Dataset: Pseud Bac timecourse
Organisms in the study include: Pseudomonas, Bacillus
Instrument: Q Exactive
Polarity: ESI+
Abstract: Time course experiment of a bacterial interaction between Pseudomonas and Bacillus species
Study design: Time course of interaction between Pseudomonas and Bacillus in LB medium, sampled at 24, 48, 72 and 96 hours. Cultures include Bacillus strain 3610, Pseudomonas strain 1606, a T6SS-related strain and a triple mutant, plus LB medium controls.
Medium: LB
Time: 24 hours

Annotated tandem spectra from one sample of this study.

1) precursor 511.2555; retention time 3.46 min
130.0650=127 = C9H8N+, 227.1180=717 = C14H15N2O+, 229.1546=117 = C11H21N2O3+, 255.1127=999 = C15H15N2O2+, 283.1074=351 = C16H15N2O3+, 380.1607=48 = C21H22N3O4+
-> Likely formula C27H34N4O6 ([M+H]+, ion C27H35N4O6+). Confidence 0.95.

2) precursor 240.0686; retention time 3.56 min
103.0212=75 = C4H7OS+, 120.0444=82 = C7H6NO+, 178.0321=63 = C9H8NOS+ loss of C2H6O2, 190.0321=999 = C10H8NOS+ loss of CH6O2, 192.0475=23, 208.0427=219 = C10H10NO2S+ loss of CH4O, 222.0584=167 = C11H12NO2S+ loss of H2O, 240.0688=150 = C11H14NO3S+ (precursor)
-> Likely formula C11H13NO3S ([M+H]+, ion C11H14NO3S+). Confidence 0.97.
Possible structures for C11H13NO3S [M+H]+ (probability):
  COC(O)C1CSC(c2ccccc2O)=N1 (in silico) 9%
  COCC1(O)CSC(c2ccccc2O)=N1 (in silico) 4%
  COC1(CO)CSC(c2ccccc2O)=N1 (in silico) 3%
  COC1SC(c2ccccc2O)=NC1CO (in silico) 3%
  none of these 81%

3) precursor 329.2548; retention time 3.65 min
112.0869=85 = C5H10N3+, 114.1023=29 = C5H12N3+, 115.0864=77 = C5H11N2O+, 116.0706=116 = C5H10NO2+, 158.0924=291 = C6H12N3O2+ (piece *C(CCCN=C(N)N)C(=O)O), 175.1190=188 = C6H15N4O2+ (piece *NC(CCCN=C(N)N)C(=O)O), 269.2225=37 = C15H29N2O2+ loss of CH4N2O, 270.2066=120 = C15H28NO3+ (piece *CCCC(NC(=O)CCCCCCCCC)C(=O)O), 312.2269=121, 329.2545=999 = C16H33N4O3+ (precursor)
-> [M+H]+, C16H32N4O3, CCCCCCCCCC(=O)NC(CCCN=C(N)N)C(=O)O, C10:0 N-Acyl Arginine [level 2]

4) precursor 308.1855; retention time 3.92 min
91.0542=30 = C7H7+ benzyl/tropylium, 119.0493=66 = C8H7O+, 123.0437=69 = C7H7O2+, 127.1118=44 = C8H15O+ (piece *C(=O)CCCCCCC), 136.0757=999 = C8H10NO+ tyrosine immonium, 147.0439=70 = C9H7O2+, 165.0547=609 = C9H9O3+ (piece *C(Cc1ccc(O)cc1)C(=O)O), 182.0811=763 = C9H12NO3+ (piece *NC(Cc1ccc(O)cc1)C(=O)O), 220.9918=37, 262.1789=28
-> Putatively Tyr-C8:0 (C17H25NO4, [M+H]+): c1(CC(NC(=O)CCCCCCC)C(=O)O)ccc(O)cc1. (Carboxylic acids and derivatives)

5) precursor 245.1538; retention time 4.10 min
97.0648=39, 128.0621=32, 131.0855=88 = C10H11+, 143.0856=999 = C11H11+, 145.1011=110 = C11H13+, 181.1015=26, 199.1481=21, 209.1326=192 = C16H17+ loss of 2 H2O, 227.1432=162 = C16H19O+ loss of H2O, 245.1534=192 = C16H21O2+ (precursor)
-> Composition C16H21O2+; not identified further. Confidence 1.00.

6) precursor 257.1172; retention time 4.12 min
153.0698=124 = C12H9+, 155.0855=303 = C12H11+, 167.0855=178 = C13H11+ loss of C3H6O3, 169.1012=357 = C13H13+ loss of C3H4O3, 179.0856=272 = C14H11+ loss of C2H6O3, 193.1012=591 = C15H13+ loss of CH2O2 + H2O, 197.0960=999 = C14H13O+ loss of C2H4O2, 211.1118=238 = C15H15O+ loss of CH2O2, 239.1067=255 = C16H15O2+ loss of H2O, 257.1174=130 = C16H17O3+ (precursor)
-> Composition C16H17O3+; not identified further. Confidence 1.00.
Possible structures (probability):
  2-(6-oxo-7,8,9,10-tetrahydrophenanthren-8a-yl)acetic acid, O=C(O)CC12CCC(=O)C=C1c1ccccc1CC2 as [M+H]+ 7%
  3-[1-(2-carboxyethyl)-4H-naphthalen-1-yl]propanoic acid, O=C(O)CCC1(CCC(=O)O)C=CCc2ccccc21 as [M+H-H2O]+ 4%
  2-(4-methyl-1,2-dihydrobenzo[f]isochromen-4-yl)acetic acid, CC1(CC(=O)O)OCCc2c1ccc1ccccc21 as [M+H]+ 4%
  O=C(O)CC1CC2CCc3ccccc3C2=CC1=O as [M+H]+ 3%
  none of these 82%

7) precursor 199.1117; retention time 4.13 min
100.0756=34, 129.0698=248 = C10H9+ loss of C4H6O, 141.0700=26 = C11H9+ loss of C3H6O, 143.0856=72 = C11H11+ loss of C3H4O, 155.0855=42 = C12H11+ loss of C2H4O, 158.1542=59, 166.0776=70 = C13H10+•, 171.1169=103 = C13H15+ loss of CO, 181.1011=319 = C14H13+ loss of H2O, 199.1117=999 = C14H15O+ (precursor)
-> Composition C14H15O+; not identified further. Confidence 1.00.

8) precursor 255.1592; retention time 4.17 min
95.0855=47 = C7H11+, 109.1012=160 = C8H13+, 137.0961=59 = C9H13O+, 139.0754=119 = C8H11O2+, 149.1326=94 = C11H17+, 151.1483=90 = C11H19+, 167.1431=75 = C11H19O+ loss of C3H4O3, 195.1380=999 = C12H19O2+ loss of C2H4O2, 237.1484=91 = C14H21O3+ loss of H2O, 255.1590=126 = C14H23O4+ (precursor)
-> Composition C14H23O4+; not identified further. Confidence 0.99.

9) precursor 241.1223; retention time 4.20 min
120.0444=152, 129.0698=195 = C10H9+, 155.0854=61 = C12H11+ loss of C4H6O2, 171.1169=366 = C13H15+ loss of C3H2O2, 181.1012=219 = C14H13+ loss of C2H4O2, 183.0804=388 = C13H11O+ loss of C3H6O, 195.1168=159 = C15H15+ loss of CH2O2, 199.1117=999 = C14H15O+ loss of C2H2O, 223.1118=97 = C16H15O+ loss of H2O, 241.1222=306 = C16H17O2+ (precursor)
-> Composition C16H17O2+; not identified further. Confidence 1.00.

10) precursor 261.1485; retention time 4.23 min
85.0285=999 = C4H5O2+, 117.0700=71 = C9H9+, 129.0699=105 = C10H9+, 141.0699=196 = C11H9+, 143.0857=74 = C11H11+, 155.0855=96 = C12H11+, 157.1015=84 = C12H13+, 183.1170=90 = C14H15+ loss of C2H6O3, 197.1325=171 = C15H17+ loss of CH2O2 + H2O, 243.1379=54 = C16H19O2+ loss of H2O
-> Composition C16H21O3+; not identified further. Confidence 1.00.

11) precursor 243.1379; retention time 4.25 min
85.0285=999 = C4H5O2+, 117.0699=99 = C9H9+, 129.0699=166 = C10H9+, 141.0699=287 = C11H9+, 143.0856=131 = C11H11+, 155.0856=155 = C12H11+ loss of C4H8O2, 157.1012=156 = C12H13+ loss of C4H6O2, 159.0806=330 = C11H11O+ loss of C5H8O, 183.1170=125 = C14H15+ loss of C2H4O2, 197.1324=159 = C15H17+ loss of CH2O2
-> Composition C16H19O2+; not identified further. Confidence 0.99.

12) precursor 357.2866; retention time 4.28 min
90.9766=55, 112.0869=78 = C5H10N3+, 115.0866=104 = C5H11N2O+, 116.0706=106 = C5H10NO2+, 158.0925=287 = C6H12N3O2+, 175.1189=149 = C6H15N4O2+, 297.2538=44 = C17H33N2O2+ loss of CH4N2O, 298.2376=99 = C17H32NO3+ loss of CH5N3, 340.2599=142 = C18H34N3O3+ loss of NH3, 357.2862=999 = C18H37N4O3+ (precursor)
-> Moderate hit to Arg-C12:0, CCCCCCCCCCCC(=O)NC(CCCNC(=N)N)C(=O)O; C18H36N4O3 as [M+H]+. The formula is firmer than the structure. The spectrum does not place double bonds or branches.

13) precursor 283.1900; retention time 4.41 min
85.1012=34, 97.0648=83 = C6H9O+, 111.0442=32, 111.0804=23, 153.0911=250 = C9H13O2+, 155.1062=30, 195.1376=24, 209.1902=87 = C14H25O+ loss of C2H2O3, 237.1850=679 = C15H25O2+ loss of CH2O2, 265.1797=999 = C16H25O3+ loss of H2O
-> Likely formula C16H26O4 ([M+H]+, ion C16H27O4+). Confidence 1.00.

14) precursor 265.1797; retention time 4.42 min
85.1014=106 = C6H13+, 97.0650=191 = C6H9O+, 107.0854=48 = C8H11+, 111.0442=106 = C6H7O2+, 153.0912=538 = C9H13O2+, 155.1068=154 = C9H15O2+, 195.1378=48 = C12H19O2+ loss of C4H6O, 209.1903=141 = C14H25O+ loss of C2O2, 237.1851=999 = C15H25O2+ loss of CO, 265.1790=518 = C16H25O3+ (precursor)
-> Composition C16H25O3+; not identified further. Confidence 0.96.

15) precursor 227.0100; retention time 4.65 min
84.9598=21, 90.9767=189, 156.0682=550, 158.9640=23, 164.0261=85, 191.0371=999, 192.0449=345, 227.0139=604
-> No annotation.

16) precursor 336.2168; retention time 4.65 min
85.1012=27 = C6H13+ (piece *CCCCCC), 91.0544=31 = C7H7+ benzyl/tropylium, 95.0857=37 = C7H11+, 119.0492=68 = C8H7O+, 123.0439=79 = C7H7O2+, 136.0757=999 = C8H10NO+ tyrosine immonium, 147.0443=74 = C9H7O2+, 155.1433=26 = C10H19O+ (piece *C(=O)CCCCCCCCC), 165.0547=632 = C9H9O3+ (piece *C(Cc1ccc(O)cc1)C(=O)O), 182.0812=902 = C9H12NO3+ (piece *NC(Cc1ccc(O)cc1)C(=O)O)
-> Level 2: C10:0 N-Acyl Tyrosine | C19H29NO4 | [M+H]+ | CCCCCCCCCC(=O)NC(Cc1ccc(O)cc1)C(=O)O

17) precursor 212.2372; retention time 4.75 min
83.0857=320 = C6H11+, 85.1012=15 = C6H13+, 88.9527=96, 97.1012=219 = C7H13+, 111.1169=49 = C8H15+, 129.9790=19, 147.9448=8, 147.9694=15, 147.9888=26, 212.2373=999 = C14H30N+ (precursor)
-> Composition C14H30N+; not identified further. Confidence 1.00.

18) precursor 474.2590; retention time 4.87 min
81.0701=107 = C6H9+, 95.0855=100 = C7H11+, 120.9661=910, 121.1012=89 = C9H13+, 135.1166=94 = C10H15+, 164.0084=703 = C2H8NNaO4P+, 311.2576=999 = C19H35O3+, 333.2402=82 = C19H34NaO3+, 431.2168=823 = C19H37NaO7P+ loss of C2H5N, 474.2591=341 = C21H42NNaO7P+ (precursor)
-> Likely formula C21H42NO7P ([M+Na]+, ion C21H42NNaO7P+). Confidence 0.99.

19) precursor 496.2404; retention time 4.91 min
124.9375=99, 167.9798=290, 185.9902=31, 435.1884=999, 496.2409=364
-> Unknown.

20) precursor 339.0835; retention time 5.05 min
100.0214=24 = C4H6NS+, 120.0445=29 = C7H6NO+, 126.0373=42 = C6H8NS+, 158.0636=89 = C7H12NOS+, 160.0428=709 = C6H10NO2S+, 180.0477=75 = C9H10NOS+, 186.0584=999 = C8H12NO2S+, 190.0321=782 = C10H8NOS+, 222.0050=30 = C10H8NOS2+, 339.0834=647 = C15H19N2O3S2+ (precursor)
-> C15H18N2O3S2, [M+H]+: Pyochelin Methyl Ester or an isomer (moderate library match). COC(=O)C1CSC(C2CSC(c3ccccc3O)=N2)N1C. Belongs to Organic acids and derivatives / Carboxylic acids and derivatives.

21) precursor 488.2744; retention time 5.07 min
120.9662=128, 195.0036=104 = C3H9NaO6P+, 325.2734=369 = C20H37O3+, 365.2669=26, 427.2221=300 = C20H37NaO6P+ loss of C2H7NO, 445.2326=999 = C20H39NaO7P+ loss of C2H5N, 488.2746=261 = C22H44NNaO7P+ (precursor)
-> Likely formula C22H44NO7P ([M+Na]+, ion C22H44NNaO7P+). Class: Glycerophospholipids. Confidence 0.99.

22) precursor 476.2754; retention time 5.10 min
120.9661=134, 176.9925=23 = C3H7NaO5P+, 195.0034=97 = C3H9NaO6P+, 313.2726=343 = C19H37O3+, 415.2214=233 = C19H37NaO6P+ loss of C2H7NO, 433.2326=999 = C19H39NaO7P+ loss of C2H5N, 476.2741=175 = C21H44NNaO7P+ (precursor)
-> C21H44NO7P, seen as [M+Na]+: LPE 16:0. Branching and the place of the chain on the backbone are not determined.

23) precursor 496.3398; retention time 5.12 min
86.0965=195 = C5H12N+, 104.1070=858 = C5H14NO+, 125.0001=85 = C2H6O4P+, 184.0734=999 = C5H15NO4P+, 313.2733=32, 478.3304=77 = C24H49NO6P+ loss of H2O, 496.3401=211 = C24H51NO7P+ (precursor)
-> Lipid: LPC 16:0 (C24H50NO7P, [M+H]+).

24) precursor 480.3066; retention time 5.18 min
81.0701=35, 83.0858=59 = C6H11+, 86.0966=135, 95.0855=78 = C7H11+, 140.1433=59 = C9H18N+, 264.2327=103 = C17H30NO+, 308.2935=131 = C20H38NO+, 310.2375=53 = C18H32NO3+, 339.2896=999 = C21H39O3+, 452.3494=67
-> Level 3: LPE 18:1 | C23H46NO7P | [M+H]+. Double-bond position and branching are not determined.

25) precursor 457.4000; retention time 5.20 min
83.0857=8, 88.0760=26 = C4H10NO+, 112.0759=38 = C6H10NO+, 114.0549=15 = C5H8NO2+, 116.0707=378 = C5H10NO2+, 121.1012=8, 158.0812=154 = C7H12NO3+, 380.3166=99 = C23H42NO3+ loss of C3H11NO, 398.3267=208 = C23H44NO4+ loss of C3H9N, 457.4001=999 = C26H53N2O4+ (precursor)
-> Composition C26H53N2O4+; not identified further. Confidence 0.99.

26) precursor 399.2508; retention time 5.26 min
83.0857=262 = C6H11+, 98.9842=183 = H4O4P+, 101.0962=352 = C6H13O+ (piece *CCOCCCC), 124.9998=62 = C2H6O4P+, 143.0104=160 = C2H8O5P+, 199.0730=999 = C6H16O5P+, 225.0894=26 = C8H18O5P+, 243.1000=30 = C8H20O6P+, 299.1616=428 = C12H28O6P+ (piece *OP(=O)(OCCOCCCC)OCCOCCCC), 399.2507=60 = C18H40O7P+ (precursor)
-> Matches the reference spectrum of Tri(butoxyethyl)phosphate. Formula C18H39O7P, ion [M+H]+, structure CCCCOCCOP(=O)(OCCOCCCC)OCCOCCCC.

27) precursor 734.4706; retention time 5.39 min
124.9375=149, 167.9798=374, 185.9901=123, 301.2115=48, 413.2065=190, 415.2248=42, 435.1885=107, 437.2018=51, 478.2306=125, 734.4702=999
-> Unassigned.

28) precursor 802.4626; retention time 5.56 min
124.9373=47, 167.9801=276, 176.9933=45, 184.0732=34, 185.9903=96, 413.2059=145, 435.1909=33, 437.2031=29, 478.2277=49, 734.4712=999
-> Unknown.

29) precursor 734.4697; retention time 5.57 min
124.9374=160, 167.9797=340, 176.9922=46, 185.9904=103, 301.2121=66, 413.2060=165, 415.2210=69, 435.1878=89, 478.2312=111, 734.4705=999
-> No confident match or formula.

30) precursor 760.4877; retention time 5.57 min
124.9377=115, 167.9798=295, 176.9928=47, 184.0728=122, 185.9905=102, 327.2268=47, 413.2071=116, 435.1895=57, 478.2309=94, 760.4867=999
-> Not annotated.
